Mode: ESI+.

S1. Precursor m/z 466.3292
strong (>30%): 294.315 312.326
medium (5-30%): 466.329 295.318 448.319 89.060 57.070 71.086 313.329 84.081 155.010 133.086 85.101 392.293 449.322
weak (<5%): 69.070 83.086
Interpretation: C23H49NO6P+; most likely C23H48NO6P as [M+H]+. No structure assigned. Likely class: Glycerophospholipids. (p = 0.98). Eluted at 4.6 min.

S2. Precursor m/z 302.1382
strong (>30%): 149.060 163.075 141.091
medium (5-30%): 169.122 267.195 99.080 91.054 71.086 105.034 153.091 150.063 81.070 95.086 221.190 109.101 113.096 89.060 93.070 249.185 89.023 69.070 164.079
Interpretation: Assigned ions: 163.075 C10H11O2+, 149.060 C9H9O2+, 141.091 C8H13O2+. C17H20NO4+; most likely C17H16O4 as [M+NH4]+. No structure assigned. (p = 0.94). Eluted at 3.6 min.
Candidates for C17H16O4 [M+NH4]+, with the chance of each: 2-(2-phenylacetyl)oxyethyl benzoate, O=C(Cc1ccccc1)OCCOC(=O)c1ccccc1: 39% | not listed: 61%

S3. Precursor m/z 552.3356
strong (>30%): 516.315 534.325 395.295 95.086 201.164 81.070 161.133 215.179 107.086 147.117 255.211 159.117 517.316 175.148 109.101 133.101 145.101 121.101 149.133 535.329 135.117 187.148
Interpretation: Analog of Cys-UDCA (CC(CCC(=O)NC(CS)C(=O)O)C1CCC2C3C(O)CC4CC(O)CCC4(C)C3CCC12C); mass difference +56.0262, +C3H4O. Formula C30H49NO6S, [M+H]+. The link is tentative. Eluted at 3.2 min.

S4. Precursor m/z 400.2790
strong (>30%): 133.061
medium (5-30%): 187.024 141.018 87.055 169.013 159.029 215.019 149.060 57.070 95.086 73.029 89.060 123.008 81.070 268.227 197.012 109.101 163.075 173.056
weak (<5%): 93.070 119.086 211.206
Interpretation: Fragments: 169.013 C7H5O5+, 159.029 C6H7O5+, 149.060 C9H9O2+, 141.018 C6H5O4+, 133.061 C4H9N2O3+, 87.055 C3H7N2O+. C20H38N3O5+; most likely C20H37N3O5 as [M+H]+. No structure assigned. Likely class: Carboxylic acids and derivatives. (p = 0.94). Eluted at 3.8 min.
Candidates for C20H37N3O5 [M+H]+, with the chance of each: CCCCCCCCCCCCCC(=O)NCC(=O)NC(CC(N)=O)C(=O)O: 44% | not listed: 56%

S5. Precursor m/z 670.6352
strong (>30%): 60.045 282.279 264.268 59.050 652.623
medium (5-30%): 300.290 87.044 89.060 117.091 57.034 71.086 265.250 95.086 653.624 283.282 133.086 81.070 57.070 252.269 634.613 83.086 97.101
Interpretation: Assigned ions: 652.623 C41H82NO4+, 300.290 C18H38NO2+, 282.279 C18H36NO+, 264.268 C18H34N+, 60.045 C2H6NO+, 59.050 C3H7O+. C41H84NO5+; most likely C41H83NO5 as [M+H]+. No structure assigned. Likely class: Sphingolipids. (p = 0.97). Eluted at 5.5 min.

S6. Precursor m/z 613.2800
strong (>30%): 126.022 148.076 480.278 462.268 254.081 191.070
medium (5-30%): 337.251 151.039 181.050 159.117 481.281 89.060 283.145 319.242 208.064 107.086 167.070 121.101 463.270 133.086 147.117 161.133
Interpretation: C26H49N2O10S2+; most likely C26H45NO10S2 as [M+NH4]+. No structure assigned. Likely class: Steroids and steroid derivatives. (p = 0.97). Eluted at 2.9 min.
Candidates for C26H45NO10S2 [M+NH4]+, with the chance of each: CC(CCC(=O)NCCS(=O)(=O)O)C1CCC2C3C(OS(=O)(=O)O)C(O)C4CC(O)CCC4(C)C3CCC12C: 16% | not listed: 84%

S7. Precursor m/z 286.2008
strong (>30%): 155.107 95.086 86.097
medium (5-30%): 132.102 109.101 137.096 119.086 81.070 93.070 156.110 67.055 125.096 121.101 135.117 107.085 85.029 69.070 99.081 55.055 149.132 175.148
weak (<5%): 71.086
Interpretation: The ion is C15H28NO4+. Likely class: Carboxylic acids and derivatives. (p = 1.00). Eluted at 3.2 min.

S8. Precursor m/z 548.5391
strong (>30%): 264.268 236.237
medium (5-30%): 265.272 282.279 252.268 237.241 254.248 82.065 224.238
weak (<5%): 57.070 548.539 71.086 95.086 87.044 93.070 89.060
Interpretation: Peaks explained: 282.279 C18H36NO+, 264.268 C18H34N+, 254.248 C16H32NO+, 252.268 C17H34N+, 236.237 C16H30N+, 82.065 C5H8N+. Cer 36:1;O2, C36H71NO3, [M+H-H2O]+; ceramide by its class-specific fragments. Eluted at 5.6 min.

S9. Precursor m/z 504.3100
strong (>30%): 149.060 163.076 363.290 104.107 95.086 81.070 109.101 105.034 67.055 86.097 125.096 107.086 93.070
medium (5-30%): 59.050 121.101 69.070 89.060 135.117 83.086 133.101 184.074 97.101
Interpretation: The ion is best explained as C25H47NO7P+. Eluted at 4.0 min.

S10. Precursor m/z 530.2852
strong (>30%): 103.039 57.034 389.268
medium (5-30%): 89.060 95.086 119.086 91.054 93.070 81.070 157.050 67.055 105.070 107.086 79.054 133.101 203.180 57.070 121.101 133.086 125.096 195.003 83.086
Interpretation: Assigned ions: 389.268 C24H37O4+, 119.086 C9H11+, 103.039 C4H7O3+, 95.086 C7H11+, 89.060 C4H9O2+, 57.034 C3H5O+. The ion is C26H45NO8P+. Likely class: Glycerophospholipids. (p = 0.92). Eluted at 4.1 min.

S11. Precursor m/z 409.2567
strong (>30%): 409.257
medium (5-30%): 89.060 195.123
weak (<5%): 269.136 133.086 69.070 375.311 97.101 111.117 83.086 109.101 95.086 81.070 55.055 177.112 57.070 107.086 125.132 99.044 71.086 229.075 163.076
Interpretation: C21H38NaO6+; most likely C21H38O6 as [M+Na]+. No structure assigned. Another ion of the same compound would help confirm this. (p = 0.91). Eluted at 3.6 min.

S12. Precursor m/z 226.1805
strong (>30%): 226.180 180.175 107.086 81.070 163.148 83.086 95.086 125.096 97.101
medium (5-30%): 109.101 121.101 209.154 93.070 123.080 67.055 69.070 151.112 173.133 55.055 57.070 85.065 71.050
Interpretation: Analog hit: FA 13:1;O2 | [M+H-H2O]+ | delta -0.9840 | +HN -O. Ion formula C13H24NO2+. The scaffold is a hypothesis. Eluted at 2.9 min.

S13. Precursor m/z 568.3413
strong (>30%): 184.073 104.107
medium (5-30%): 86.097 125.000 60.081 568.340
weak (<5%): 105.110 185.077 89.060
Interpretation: Fragment formulas: 184.073 C5H15NO4P+, 125.000 C2H6O4P+, 104.107 C5H14NO+, 86.097 C5H12N+. Level 3: LPC 22:6 | C30H50NO7P | [M+H]+. Double-bond position and branching are not determined. Eluted at 3.9 min.

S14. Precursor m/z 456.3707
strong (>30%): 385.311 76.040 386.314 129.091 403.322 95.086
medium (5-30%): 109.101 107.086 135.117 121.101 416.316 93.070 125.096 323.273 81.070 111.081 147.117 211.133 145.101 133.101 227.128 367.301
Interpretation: Fragment formulas: 403.322 C26H43O3+, 385.311 C26H41O2+, 129.091 C7H13O2+, 109.101 C8H13+, 107.086 C8H11+, 95.086 C7H11+. The ion is C26H50NO5+. Likely class: Steroids and steroid derivatives. (p = 0.99). Eluted at 3.2 min.

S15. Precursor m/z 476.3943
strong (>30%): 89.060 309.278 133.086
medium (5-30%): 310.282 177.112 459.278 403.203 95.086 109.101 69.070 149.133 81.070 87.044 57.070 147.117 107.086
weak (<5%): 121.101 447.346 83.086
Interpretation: C26H54NO6+; most likely C26H50O6 as [M+NH4]+. No structure assigned. Likely class: Fatty Acyls. (p = 0.94). Eluted at 5.4 min.

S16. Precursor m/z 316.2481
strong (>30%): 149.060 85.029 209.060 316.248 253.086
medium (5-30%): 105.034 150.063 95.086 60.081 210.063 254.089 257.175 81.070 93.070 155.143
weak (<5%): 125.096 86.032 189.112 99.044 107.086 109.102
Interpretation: Fragments are those of a acylcarnitine. Mass fits CAR 10:0, C17H33NO4, as [M+H]+. Eluted at 3.1 min.

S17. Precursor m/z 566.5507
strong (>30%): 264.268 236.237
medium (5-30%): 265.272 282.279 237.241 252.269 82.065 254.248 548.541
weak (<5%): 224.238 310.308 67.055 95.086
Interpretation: Cer 36:1;O2, C36H71NO3, [M+H]+; ceramide by its class-specific fragments. Sum composition; the individual chains are not resolved. Eluted at 5.5 min.

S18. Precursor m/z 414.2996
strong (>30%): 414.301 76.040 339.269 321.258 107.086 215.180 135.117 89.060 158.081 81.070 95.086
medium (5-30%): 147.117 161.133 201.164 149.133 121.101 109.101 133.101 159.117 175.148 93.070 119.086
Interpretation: The ion is C26H40NO3+. Likely class: Steroids and steroid derivatives. May be an in-source fragment. (p = 1.00). Eluted at 3.0 min.

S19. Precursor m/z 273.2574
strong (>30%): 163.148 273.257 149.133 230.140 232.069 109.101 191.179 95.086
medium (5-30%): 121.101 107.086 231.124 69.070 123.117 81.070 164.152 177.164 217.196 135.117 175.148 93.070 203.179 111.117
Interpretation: The ion is C20H33+. (p = 1.00). Eluted at 5.3 min.

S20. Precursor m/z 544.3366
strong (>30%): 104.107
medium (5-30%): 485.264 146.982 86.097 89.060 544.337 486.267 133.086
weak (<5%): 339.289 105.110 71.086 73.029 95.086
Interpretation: Tentative: LPC 18:1 (C26H52NO7P, [M+Na]+). (lysophosphatidylcholine). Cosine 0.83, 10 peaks. Eluted at 4.2 min.

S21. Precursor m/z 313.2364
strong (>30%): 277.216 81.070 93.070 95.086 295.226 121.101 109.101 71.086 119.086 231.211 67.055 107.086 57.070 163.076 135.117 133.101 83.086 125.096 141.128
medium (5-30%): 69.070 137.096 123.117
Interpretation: Level 3: related to the [M+H-H2O]+ ion of 8-hydroxy-8-(3-octyloxiran-2-yl)octanoic acid, CCCCCCCCC1OC1C(O)CCCCCCC(=O)O, with +O (+15.9949 Da). Ion formula C18H33O4+. Treat the relationship as a lead only. Eluted at 3.4 min.

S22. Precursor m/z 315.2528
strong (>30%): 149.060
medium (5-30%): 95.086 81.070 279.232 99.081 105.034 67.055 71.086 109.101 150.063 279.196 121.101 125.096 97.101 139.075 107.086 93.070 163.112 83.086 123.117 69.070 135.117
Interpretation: Tentative: FA 18:1;O2 (C18H34O4, [M+H]+). The places of the oxygens and of any double bond are not determined. (fatty acid). Eluted at 3.6 min.

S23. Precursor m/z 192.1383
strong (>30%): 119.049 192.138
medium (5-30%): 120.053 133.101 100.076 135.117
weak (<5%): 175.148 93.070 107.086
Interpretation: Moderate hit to DEET, CCN(CC)C(=O)c1cccc(C)c1; C12H17NO as [M+H]+. The formula is firmer than the structure. (Benzene and substituted derivatives). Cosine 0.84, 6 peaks. Eluted at 3.1 min.

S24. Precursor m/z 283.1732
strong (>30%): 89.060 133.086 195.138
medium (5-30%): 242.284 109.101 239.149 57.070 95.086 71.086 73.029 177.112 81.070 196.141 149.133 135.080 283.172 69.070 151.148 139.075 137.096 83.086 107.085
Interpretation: Fragment formulas: 239.149 C10H23O6+, 133.086 C6H13O3+, 109.101 C8H13+, 95.086 C7H11+, 89.060 C4H9O2+, 57.070 C4H9+. The ion is C12H27O7+. Likely class: Organooxygen compounds. May be an in-source fragment. (p = 1.00). Eluted at 4.0 min.

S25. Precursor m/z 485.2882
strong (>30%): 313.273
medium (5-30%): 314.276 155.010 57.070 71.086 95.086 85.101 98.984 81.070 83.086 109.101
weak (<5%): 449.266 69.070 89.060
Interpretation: Level 3: C22H45O9P | [M+H]+ | LPG 16:0 or isomer. Class: lysophosphatidylglycerol. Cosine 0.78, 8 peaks. Eluted at 4.3 min.

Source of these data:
Source: Homo sapiens
Instrument: Q Exactive
This injection: method: C18 reverse phase, positive ESI, Q Exactive; time: day 5; material: feces; extract: ethanol-water (9:1)
Keywords: SEED, untargeted metabolomics, fecal
MassIVE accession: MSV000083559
